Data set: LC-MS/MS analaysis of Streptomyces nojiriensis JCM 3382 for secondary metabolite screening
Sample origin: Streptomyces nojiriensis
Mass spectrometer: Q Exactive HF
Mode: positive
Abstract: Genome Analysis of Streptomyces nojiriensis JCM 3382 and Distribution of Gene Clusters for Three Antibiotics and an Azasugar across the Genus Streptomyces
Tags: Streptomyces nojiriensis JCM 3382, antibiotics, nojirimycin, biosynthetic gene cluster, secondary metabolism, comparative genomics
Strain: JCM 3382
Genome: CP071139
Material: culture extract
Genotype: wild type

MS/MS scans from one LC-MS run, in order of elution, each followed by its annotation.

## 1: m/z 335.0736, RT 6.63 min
Strong [over 25%]: 98.9847 [H4O4P+], 173.0212 [C3H10O6P+ (loss of C6H10O5)]
Weak [up to 25%]: 81.0342 [C5H5O+], 109.0288 [C6H5O2+], 127.0393 [C6H7O3+], 158.1178, 162.0763, 163.0602 [C6H11O5+ (loss of C3H9O6P)], 215.1027, 261.0371 [C6H14O9P+ (loss of C3H6O2)]
-> C9H20O11P+; most likely C9H19O11P as [M+H]+. No structure assigned. Estimated probability 0.98.
Structure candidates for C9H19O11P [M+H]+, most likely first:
Glycerylphosphoinositol, O=P(O)(OCC(O)CO)OC1C(O)C(O)C(O)C(O)C1O, p=25%
O=P(O)(OCC(O)CO)OC1OC(CO)C(O)C(O)C1O, p=4%
O=P(O)(OC(CO)CO)OC1C(O)C(O)C(O)C(O)C1O (in silico), p=3%
none of these, p=68%

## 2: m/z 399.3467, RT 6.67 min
Strong [over 25%]: 57.0708 [C4H9+], 71.0864 [C5H11+], 85.1019 [C6H13+], 101.0602 [C5H9O2+], 111.0445 [C6H7O2+], 129.0549 [C6H9O3+], 149.0235, 311.2945 [C20H39O2+ (loss of C4H8O2)]
Weak [up to 25%]: 83.0498 [C5H7O+], 147.0652 [C6H11O4+]
-> C24H47O4+; most likely C24H46O4 as [M+H]+. No structure assigned. Estimated probability 0.97.
Structure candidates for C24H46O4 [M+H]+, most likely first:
bis(7-methyloctyl) hexanedioate, CC(C)CCCCCCOC(=O)CCCCC(=O)OCCCCCCC(C)C, p=7%
6-(16-methylheptadecoxy)-6-oxohexanoic acid, CC(C)CCCCCCCCCCCCCCCOC(=O)CCCCC(=O)O, p=5%
6-O-(3-methylbutyl) 1-O-tridecyl hexanedioate, CCCCCCCCCCCCCOC(=O)CCCCC(=O)OCCC(C)C, p=4%
1-O-[(3R)-3-ethylheptyl] 6-O-(3-propylhexyl) hexanedioate, CCCCC(CC)CCOC(=O)CCCCC(=O)OCCC(CCC)CCC, p=4%
none of these, p=80%

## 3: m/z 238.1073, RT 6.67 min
Strong [over 25%]: 124.0396 [C6H6NO2+ (loss of C6H10O2)], 238.1080 [precursor]
Weak [up to 25%]: 69.0707 [C5H9+ (loss of C7H7NO4)], 86.0607 [C4H8NO+ (loss of C8H8O3)], 89.0603 [C4H9O2+ (loss of C8H7NO2)], 132.0810 [C9H10N+ (loss of C3H6O4)], 146.0602 [C9H8NO+ (loss of C3H8O3)], 160.0608 [C6H10NO4+ (loss of C6H6)], 192.1024 [C11H14NO2+ (loss of CH2O2)], 202.0711
-> C12H16NO4+; most likely C12H15NO4 as [M+H]+. No structure assigned. Likely class: Carboxylic acids and derivatives. Estimated probability 0.96.

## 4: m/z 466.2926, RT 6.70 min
Strong [over 25%]: 325.2738 [C20H37O3+ (loss of C2H8NO4P)]
Weak [up to 25%]: 62.0609 [C2H8NO+], 69.0707, 81.0705, 83.0862, 95.0862 [C7H11+], 155.0103 [C3H8O5P+], 294.2794 [C19H36NO+ (loss of C3H9O6P)], 326.2770, 327.2896
-> Fragments are those of a lysophosphatidylethanolamine. Mass fits LPE 17:1, C22H44NO7P, as [M+H]+. The chain is known only by its carbons and double bonds.

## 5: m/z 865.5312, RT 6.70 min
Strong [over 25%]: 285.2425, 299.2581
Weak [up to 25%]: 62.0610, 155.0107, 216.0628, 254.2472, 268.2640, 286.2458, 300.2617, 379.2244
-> Unassigned.

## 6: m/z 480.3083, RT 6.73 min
Strong [over 25%]: 339.2895 [C21H39O3+ (loss of C2H8NO4P)]
Weak [up to 25%]: 62.0609 [C2H8NO+], 95.0862 [C7H11+], 126.0554 [C6H8NO2+], 138.0551 [C7H8NO2+], 155.0107 [C3H8O5P+], 168.0658 [C8H10NO3+], 186.0764 [C8H12NO4+], 308.2950 [C20H38NO+ (loss of C3H9O6P)], 340.2928
-> Level 3: LPE 18:1 | C23H46NO7P | [M+H]+.

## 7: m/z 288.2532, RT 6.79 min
Strong [over 25%]: 144.1020 [C7H14NO2+ (loss of C9H20O)], 213.9564, 242.2479 [C15H32NO+ (loss of CH2O2)], 243.1492, 288.2536 [precursor]
Weak [up to 25%]: 57.0708 [C4H9+], 70.0659 [C4H8N+], 88.0764 [C4H10NO+], 226.9405, 269.9829
-> The ion is C16H34NO3+. Estimated probability 0.98.

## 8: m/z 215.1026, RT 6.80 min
Strong [over 25%]: 137.0711 [C7H9N2O+ (loss of C2H6O3)], 179.0817 [C9H11N2O2+ (loss of 2 H2O)], 197.0923 [C9H13N2O3+ (loss of H2O)], 215.1026 [precursor]
Weak [up to 25%]: 102.0555 [C4H8NO2+ (loss of C5H7NO2)], 123.0556 [C6H7N2O+ (loss of C3H8O3)], 152.0707 [C8H10NO2+ (loss of CH5NO2)], 167.0817 [C8H11N2O2+ (loss of CH4O2)], 168.0775, 184.0607 [C8H10NO4+ (loss of CH5N)]
-> C9H15N2O4+; most likely C9H14N2O4 as [M+H]+. No structure assigned. Estimated probability 0.96.

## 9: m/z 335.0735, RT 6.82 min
Strong [over 25%]: 98.9847 [H4O4P+], 173.0212 [C3H10O6P+ (loss of C6H10O5)]
Weak [up to 25%]: 81.0342 [C5H5O+], 85.0291, 99.0446, 109.0288 [C6H5O2+], 127.0392 [C6H7O3+], 145.0497, 163.0602 [C6H11O5+ (loss of C3H9O6P)], 261.0371 [C6H14O9P+ (loss of C3H6O2)]
-> C9H20O11P+; most likely C9H19O11P as [M+H]+. No structure assigned. Likely class: Glycerophospholipids. Estimated probability 1.00.
Structure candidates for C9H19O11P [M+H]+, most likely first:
Glycerylphosphoinositol, O=P(O)(OCC(O)CO)OC1C(O)C(O)C(O)C(O)C1O, p=25%
O=P(O)(OCC(O)CO)OC1OC(CO)C(O)C(O)C1O, p=4%
O=P(O)(OC(CO)CO)OC1C(O)C(O)C(O)C(O)C1O (in silico), p=3%
none of these, p=68%

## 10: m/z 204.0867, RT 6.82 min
Strong [over 25%]: 84.0451 [C4H6NO+ (loss of C4H8O4)], 85.0291 [C4H5O2+ (loss of C4H9NO3)], 113.9641, 126.0553 [C6H8NO2+ (loss of C2H6O3)], 138.0551 [C7H8NO2+ (loss of CH6O3)], 142.0864 [C7H12NO2+ (loss of CH2O3)], 144.0657 [C6H10NO3+ (loss of C2H4O2)], 149.0235, 158.1176, 204.0869 [precursor]
-> The ion is C8H14NO5+. Likely class: Organooxygen compounds. Estimated probability 1.00.

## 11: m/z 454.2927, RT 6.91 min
Strong [over 25%]: 313.2737 [C19H37O3+ (loss of C2H8NO4P)]
Weak [up to 25%]: 57.0708, 62.0609 [C2H8NO+], 71.0863, 81.0705, 83.0862, 95.0861 [C7H11+], 155.0103 [C3H8O5P+], 282.2790 [C18H36NO+ (loss of C3H9O6P)], 314.2772
-> lysophosphatidylethanolamine; LPE 16:0; C21H44NO7P; [M+H]+.

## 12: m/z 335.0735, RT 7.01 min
Strong [over 25%]: 98.9847 [H4O4P+], 173.0212 [C3H10O6P+ (loss of C6H10O5)], 188.0709
Weak [up to 25%]: 81.0342 [C5H5O+], 109.0288 [C6H5O2+], 127.0393 [C6H7O3+], 146.0605, 163.0603 [C6H11O5+ (loss of C3H9O6P)], 189.0742, 261.0371 [C6H14O9P+ (loss of C3H6O2)]
-> C9H20O11P+; most likely C9H19O11P as [M+H]+. No structure assigned. Likely class: Glycerophospholipids. Estimated probability 0.96.
Structure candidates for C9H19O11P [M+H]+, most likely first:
Glycerylphosphoinositol, O=P(O)(OCC(O)CO)OC1C(O)C(O)C(O)C(O)C1O, p=24%
O=P(O)(OCC(O)CO)OC1OC(CO)C(O)C(O)C1O, p=4%
O=P(O)(OC(CO)CO)OC1C(O)C(O)C(O)C(O)C1O (in silico), p=3%
none of these, p=69%

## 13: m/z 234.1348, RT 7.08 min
Strong [over 25%]: 150.0776 [C6H8N5+ (loss of C5H8O)]
Weak [up to 25%]: 70.0660 [C4H8N+ (loss of C7H8N4O)], 72.0816 [C4H10N+ (loss of C7H6N4O)], 116.0710, 118.0865, 151.0819, 162.0775 [C7H8N5+ (loss of C4H8O)], 187.1078, 216.1245 [C11H14N5+ (loss of H2O)], 234.1348 [precursor]
-> C11H16N5O+; most likely C11H15N5O as [M+H]+. No structure assigned. Likely class: Imidazopyrimidines. Estimated probability 0.93.
Structure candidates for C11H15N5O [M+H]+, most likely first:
2-methyl-4-[(9-methylpurin-6-yl)amino]but-2-en-1-ol, CC(=CCNc1ncnc2c1ncn2C)CO, p=30%
2-methyl-4-[(7-methylpurin-6-yl)amino]but-2-en-1-ol, CC(=CCNc1ncnc2ncn(C)c12)CO, p=4%
CC(=CCNc1ncn(C)c2ncnc1-2)CO (in silico), p=4%
CC(=CCN(C)c1ncnc2nc[nH]c12)CO (in silico), p=3%
none of these, p=59%

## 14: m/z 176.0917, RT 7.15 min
Strong [over 25%]: 112.0761 [C6H10NO+ (loss of CH2O2 + H2O)], 130.0865 [C6H12NO2+ (loss of CH2O2)], 158.0813 [C7H12NO3+ (loss of H2O)], 176.0920 [precursor]
Weak [up to 25%]: 84.0451 [C4H6NO+ (loss of C3H8O3)], 85.0292 [C4H5O2+ (loss of C3H9NO2)], 113.0795, 130.0501 [C5H8NO3+ (loss of C2H6O)], 131.0343 [C5H7O4+ (loss of C2H7N)], 131.0902
-> [M+H]+ of C7H13NO4; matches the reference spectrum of CCNC(CCC(=O)O)C(=O)O. Stereochemistry is not determined.

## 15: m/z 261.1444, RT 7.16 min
Strong [over 25%]: 86.0971 [C5H12N+ (loss of C6H9NO5)], 132.1021 [C6H14NO2+ (loss of C5H7NO3)]
Weak [up to 25%]: 84.0451 [C4H6NO+ (loss of C7H15NO4)], 87.1001, 130.0501 [C5H8NO3+ (loss of C6H13NO2)], 133.1060, 170.1176 [C9H16NO2+ (loss of C2H5NO3)], 198.1127 [C10H16NO3+ (loss of CH5NO2)], 244.1181 [C11H18NO5+ (loss of NH3)], 261.1452 [precursor]
-> [M+H]+ of gamma-Glutamylleucine (C11H20N2O5); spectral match. CC(C)CC(NC(=O)CCC(N)C(=O)O)C(=O)O Isomers are not excluded.

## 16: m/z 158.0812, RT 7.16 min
Strong [over 25%]: 74.0244 [C2H4NO2+ (loss of C5H8O)], 112.0761 [C6H10NO+ (loss of CH2O2)], 114.0553 [C5H8NO2+ (loss of C2H4O)], 158.0815 [precursor]
Weak [up to 25%]: 84.0450 [C4H6NO+ (loss of C3H6O2)], 84.0814 [C5H10N+ (loss of C2H2O3)], 88.0399 [C3H6NO2+ (loss of C4H6O)], 113.0794, 130.0863 [C6H12NO2+ (loss of CO)], 144.0937
-> The ion is C7H12NO3+. Estimated probability 0.99.

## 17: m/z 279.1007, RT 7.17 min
Strong [over 25%]: 84.0450 [C4H6NO+ (loss of C6H13NO4S)], 104.0533 [C4H10NS+ (loss of C6H9NO5)], 130.0500 [C5H8NO3+ (loss of C5H11NO2S)], 133.0319 [C5H9O2S+ (loss of C5H10N2O3)], 150.0585 [C5H12NO2S+ (loss of C5H7NO3)]
Weak [up to 25%]: 56.0504 [C3H6N+], 102.0554 [C4H8NO2+ (loss of C6H11NO3S)], 149.0233, 168.0656 [C8H10NO3+ (loss of C2H9NO2S)], 216.0691 [C9H14NO3S+ (loss of CH5NO2)]
-> gamma-Glutamylmethionine, C10H18N2O5S, [M+H]+, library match (level 2). SMILES CSCCC(N=C(O)CCC(N)C(=O)O)C(=O)O

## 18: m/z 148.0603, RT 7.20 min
Strong [over 25%]: 84.0451 [C4H6NO+ (loss of CH2O2 + H2O)], 102.0555 [C4H8NO2+ (loss of CH2O2)], 130.0501 [C5H8NO3+ (loss of H2O)]
Weak [up to 25%]: 56.0504 [C3H6N+ (loss of C2H4O4)], 85.0484, 148.0606 [precursor]
-> Level 2: glutamic acid | C5H9NO4 | [M+H]+ | NC(CCC(=O)O)C(=O)O

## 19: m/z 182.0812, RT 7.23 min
Strong [over 25%]: 123.0444 [C7H7O2+ (loss of C2H5NO)], 136.0758 [C8H10NO+ (loss of CH2O2)], 165.0548 [C9H9O3+ (loss of NH3)]
Weak [up to 25%]: 119.0495 [C8H7O+ (loss of CH5NO2)], 124.0479, 137.0792, 147.0442 [C9H7O2+ (loss of H2O + NH3)], 166.0582, 180.0881, 182.0814 [precursor]
-> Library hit: Tyrosine; C9H11NO3; [M+H]+; NC(Cc1ccc(O)cc1)C(=O)O.

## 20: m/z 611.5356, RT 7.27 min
Strong [over 25%]: 70.0659 [C4H8N+], 115.0870 [C5H11N2O+]
Weak [up to 25%]: 116.0710 [C5H10NO2+], 116.0903, 133.0972, 333.2899, 337.2850, 351.3006 [C21H39N2O2+], 352.2813, 369.3109
-> C36H71N2O5+; most likely C36H70N2O5 as [M+H]+. No structure assigned. Likely class: Carboxylic acids and derivatives. Estimated probability 0.97.
Structure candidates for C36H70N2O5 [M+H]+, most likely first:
CCCCCCCCCCCCCCCC(=O)OC(CCCCCCC)CCCCCCC(=O)NC(CCCN)C(=O)O, p=9%
CCCCCCCCCCCCCCCC(=O)OC(CCCCCCCCCCCC)CC(=O)NC(CCCN)C(=O)O (in silico), p=6%
none of these, p=85%

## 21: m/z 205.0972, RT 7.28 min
Strong [over 25%]: 146.0602 [C9H8NO+ (loss of C2H5NO)], 188.0708 [C11H10NO2+ (loss of NH3)]
Weak [up to 25%]: 120.0811, 144.0809 [C10H10N+ (loss of CH3NO2)], 147.0636, 158.1176, 159.0918 [C10H11N2+ (loss of CH2O2)], 160.0966, 166.0863, 189.0742
-> Level 2: Tryptophan | C11H12N2O2 | [M+H]+ | NC(Cc1c[nH]c2ccccc12)C(=O)O The isomer O=C(O)CNCc1c[nH]c2ccccc12 fits about as well.

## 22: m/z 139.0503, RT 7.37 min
Strong [over 25%]: 121.0400 [C6H5N2O+ (loss of H2O)], 139.0504 [precursor]
Weak [up to 25%]: 81.0706, 95.0610 [C5H7N2+ (loss of CO2)], 95.0861, 98.9848, 108.0449, 122.0435, 125.0474, 137.0721
-> C6H7N2O2+; most likely C6H6N2O2 as [M+H]+. No structure assigned. Estimated probability 0.94.
Structure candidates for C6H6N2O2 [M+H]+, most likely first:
2-aminonicotinic acid, Nc1ncccc1C(=O)O, p=13%
Nicoxamat, O=C(NO)c1cccnc1, p=6%
Urocanic acid, O=C(O)C=Cc1cnc[nH]1, p=6%
none of these, p=75%

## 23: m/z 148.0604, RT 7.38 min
Strong [over 25%]: 84.0451 [C4H6NO+ (loss of CH2O2 + H2O)], 102.0555 [C4H8NO2+ (loss of CH2O2)], 130.0501 [C5H8NO3+ (loss of H2O)]
Weak [up to 25%]: 85.0484, 148.0606 [precursor]
-> [M+H]+ of glutamic acid (C5H9NO4); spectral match. NC(CCC(=O)O)C(=O)O

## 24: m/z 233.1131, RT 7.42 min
Strong [over 25%]: 58.0661 [C3H8N+ (loss of C6H9NO5)], 84.0451 [C4H6NO+ (loss of C5H11NO4)], 104.0711 [C4H10NO2+ (loss of C5H7NO3)], 130.0501 [C5H8NO3+ (loss of C4H9NO2)], 170.0813 [C8H12NO3+ (loss of CH5NO2)], 216.0869 [C9H14NO5+ (loss of NH3)]
Weak [up to 25%]: 70.0660 [C4H8N+ (loss of C5H9NO5)], 86.0607 [C4H8NO+ (loss of C5H9NO4)], 116.0710 [C5H10NO2+ (loss of C4H7NO3)], 231.2513
-> C9H17N2O5+; most likely C9H16N2O5 as [M+H]+. No structure assigned. Estimated probability 0.96.
Structure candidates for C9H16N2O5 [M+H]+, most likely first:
gamma-Glutamyl-2-aminobutyric acid, CCC(NC(=O)CCC(N)C(=O)O)C(=O)O, p=18%
none of these, p=82%

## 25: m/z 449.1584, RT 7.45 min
Strong [over 25%]: 208.0161 [C10H7ClNO2+], 380.1008 [C17H19ClN3O5+ (loss of C4H7N)]
Weak [up to 25%]: 70.0659 [C4H8N+], 169.0974 [C8H13N2O2+], 263.0581 [C13H12ClN2O2+ (loss of C8H14N2O3)], 279.0531 [C13H12ClN2O3+ (loss of C8H14N2O2)], 308.0796 [C14H15ClN3O3+ (loss of C7H11NO2)], 350.0904 [C16H17ClN3O4+ (loss of C5H9NO)], 381.1040, 382.0985
-> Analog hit: a known compound | Cn1cc(C2=NC(C)(C(=O)NC(C(=O)O)C3CCCN3)CO2)c2c(O)cc(Cl)cc21 | [M+H]+ | delta +14.0157 | +CH2. Ion C21H26ClN4O5+, neutral C21H25ClN4O5. The scaffold is a hypothesis.

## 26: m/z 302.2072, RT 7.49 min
Strong [over 25%]: 72.0816 [C4H10N+], 86.0971 [C5H12N+], 143.1180 [C7H15N2O+ (loss of C7H13NO3)], 185.1650 [C10H21N2O+ (loss of C4H7NO3)], 283.1079
Weak [up to 25%]: 60.0453 [C2H6NO+], 132.1021 [C6H14NO2+ (loss of C8H14N2O2)], 169.0761, 171.1129 [C8H15N2O2+ (loss of C6H13NO2)], 284.2949
-> C14H28N3O4+; most likely C14H27N3O4 as [M+H]+. No structure assigned. Estimated probability 0.91.

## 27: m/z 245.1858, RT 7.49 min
Strong [over 25%]: 86.0971 [C5H12N+ (loss of C7H13NO3)]
Weak [up to 25%]: 70.0659 [C4H8N+ (loss of C8H17NO3)], 72.0816 [C4H10N+ (loss of C8H15NO3)], 84.0450 [C4H6NO+ (loss of C8H19NO2)], 87.1003, 112.0509, 118.0866 [C5H12NO2+ (loss of C7H13NO)], 130.0500, 132.1021 [C6H14NO2+ (loss of C6H11NO)], 146.1174
-> C12H25N2O3+; most likely C12H24N2O3 as [M+H]+. No structure assigned. Estimated probability 0.94.
Structure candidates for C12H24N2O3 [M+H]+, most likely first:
Isoleucylisoleucine, CCC(C)C(N)C(=O)NC(C(=O)O)C(C)CC, p=6%
Leucylleucine, CC(C)CC(N)C(=O)NC(CC(C)C)C(=O)O, p=5%
H-Leu-Ile-OH, CCC(C)C(NC(=O)C(N)CC(C)C)C(=O)O, p=5%
H-Ile-Leu-OH, CCC(C)C(N)C(=O)NC(CC(C)C)C(=O)O, p=4%
none of these, p=80%

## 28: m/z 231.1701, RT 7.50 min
Strong [over 25%]: 72.0816 [C4H10N+ (loss of C7H13NO3)], 86.0971 [C5H12N+ (loss of C6H11NO3)]
Weak [up to 25%]: 55.0551, 58.0660 [C3H8N+ (loss of C8H15NO3)], 70.0659 [C4H8N+ (loss of C7H15NO3)], 73.0848, 104.0710 [C4H10NO2+ (loss of C7H13NO)], 116.0710, 132.1021 [C6H14NO2+ (loss of C5H9NO)], 184.1084
-> C11H23N2O3+; most likely C11H22N2O3 as [M+H]+. No structure assigned. Estimated probability 0.96.
Structure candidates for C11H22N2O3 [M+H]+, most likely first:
Valylleucine, CC(C)CC(NC(=O)C(N)C(C)C)C(=O)O, p=8%
ValylIsoleucine, CCC(C)C(NC(=O)C(N)C(C)C)C(=O)O, p=5%
none of these, p=87%

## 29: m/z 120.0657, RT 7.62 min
Strong [over 25%]: 72.0816, 74.0608 [C3H8NO+ (loss of CH2O2)]
Weak [up to 25%]: 55.0552, 56.0504 [C3H6N+ (loss of CH2O2 + H2O)], 73.0849, 79.0220, 84.0451 [C4H6NO+ (loss of 2 H2O)], 102.0555 [C4H8NO2+ (loss of H2O)], 118.0866, 120.0659 [precursor]
-> C4H10NO3+; most likely C4H9NO3 as [M+H]+. No structure assigned. Estimated probability 0.94.
Structure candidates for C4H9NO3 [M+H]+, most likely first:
threonine, CC(O)C(N)C(=O)O, p=36%
3-amino-3-hydroxy-2-methylpropanoic acid, CC(C(=O)O)C(N)O, p=6%
N-Methylserine, CNC(CO)C(=O)O, p=4%
Homoserine, NC(CCO)C(=O)O, p=3%
none of these, p=51%

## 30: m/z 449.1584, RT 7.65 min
Strong [over 25%]: 208.0162 [C10H7ClNO2+], 380.1008 [C17H19ClN3O5+ (loss of C4H7N)]
Weak [up to 25%]: 70.0660 [C4H8N+], 169.0972 [C8H13N2O2+], 263.0582 [C13H12ClN2O2+ (loss of C8H14N2O3)], 279.0532 [C13H12ClN2O3+ (loss of C8H14N2O2)], 308.0796 [C14H15ClN3O3+ (loss of C7H11NO2)], 350.0904 [C16H17ClN3O4+ (loss of C5H9NO)], 381.1039, 382.0984
-> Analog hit: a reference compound | Cn1cc(C2=NC(C)(C(=O)NC(C(=O)O)C3CCCN3)CO2)c2c(O)cc(Cl)cc21 | [M+H]+ | delta +14.0157 | +CH2. Ion C21H26ClN4O5+, neutral C21H25ClN4O5. The link is tentative.
